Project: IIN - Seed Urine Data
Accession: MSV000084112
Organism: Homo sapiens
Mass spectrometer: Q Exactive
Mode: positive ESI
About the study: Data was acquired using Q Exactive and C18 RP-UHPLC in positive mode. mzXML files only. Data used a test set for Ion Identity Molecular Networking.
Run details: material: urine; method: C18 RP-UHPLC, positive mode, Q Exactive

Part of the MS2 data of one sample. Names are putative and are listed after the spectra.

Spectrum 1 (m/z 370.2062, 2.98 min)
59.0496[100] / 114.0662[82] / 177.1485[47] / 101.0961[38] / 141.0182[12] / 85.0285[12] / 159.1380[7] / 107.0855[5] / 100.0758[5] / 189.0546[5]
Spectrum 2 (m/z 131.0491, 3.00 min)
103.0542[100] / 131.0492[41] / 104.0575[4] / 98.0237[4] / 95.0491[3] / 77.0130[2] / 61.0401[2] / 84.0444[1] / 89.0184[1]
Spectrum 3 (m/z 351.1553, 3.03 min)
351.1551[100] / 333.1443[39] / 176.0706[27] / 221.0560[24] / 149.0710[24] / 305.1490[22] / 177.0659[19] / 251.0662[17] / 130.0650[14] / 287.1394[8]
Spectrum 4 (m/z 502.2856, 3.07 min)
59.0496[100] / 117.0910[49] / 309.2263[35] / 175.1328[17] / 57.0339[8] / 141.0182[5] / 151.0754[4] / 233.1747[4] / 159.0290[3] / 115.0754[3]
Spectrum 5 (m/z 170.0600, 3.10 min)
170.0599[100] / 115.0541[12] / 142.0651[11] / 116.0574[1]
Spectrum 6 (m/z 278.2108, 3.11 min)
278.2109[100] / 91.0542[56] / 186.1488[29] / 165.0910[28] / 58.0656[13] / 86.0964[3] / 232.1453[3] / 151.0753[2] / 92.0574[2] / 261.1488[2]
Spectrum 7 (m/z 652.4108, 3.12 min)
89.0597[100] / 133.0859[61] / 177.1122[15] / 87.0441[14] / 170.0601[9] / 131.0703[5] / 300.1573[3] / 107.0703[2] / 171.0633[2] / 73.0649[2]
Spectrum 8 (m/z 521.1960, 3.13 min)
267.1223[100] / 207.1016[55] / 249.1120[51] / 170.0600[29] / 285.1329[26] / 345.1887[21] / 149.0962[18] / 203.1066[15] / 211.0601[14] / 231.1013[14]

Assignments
1 (370.2062): Likely formula C15H28O9 ([M+NH4]+, ion C15H32NO9+).
2 (131.0491): Composition C9H7O+; not identified further.
Chance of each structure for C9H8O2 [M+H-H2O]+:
  Cinnamic acid, O=C(O)C=Cc1ccccc1 (0.30)
  not listed (0.70)
3 (351.1553): Composition C17H23N2O6+; not identified further.
4 (502.2856): Likely formula C21H40O12 ([M+NH4]+, ion C21H44NO12+).
5 (170.0600): Likely formula C11H7NO ([M+H]+, ion C11H8NO+).
Chance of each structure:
  3-amino-2-naphthoic acid, Nc1cc2ccccc2cc1C(=O)O as [M+H-H2O]+ (0.16)
  O=C1Cc2cncc3cccc1c23 as [M+H]+ (0.03)
  not listed (0.81)
6 (278.2108): Assigned ions: 186.1488 C10H20NO2+, 165.0910 C10H13O2+, 91.0542 C7H7+, 86.0964 C5H12N+, 58.0656 C3H8N+. Likely formula C17H28NO2 ([M]+, ion C17H28NO2+).
Chance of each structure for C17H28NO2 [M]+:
  C[N+](C)(CCCCCCCC(=O)O)Cc1ccccc1 (in silico) (0.20)
  not listed (0.80)
7 (652.4108): Peaks explained: 177.1122 C8H17O4+, 133.0859 C6H13O3+, 89.0597 C4H9O2+, 87.0441 C4H7O2+. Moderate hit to HO-PEG14-OH, OCCOCCOCCOCCOCCOCCOCCOCCOCCOCCOCCOCCOCCOCCO; C28H58O15 as [M+NH4]+. The formula is firmer than the structure.
8 (521.1960): Not annotated.
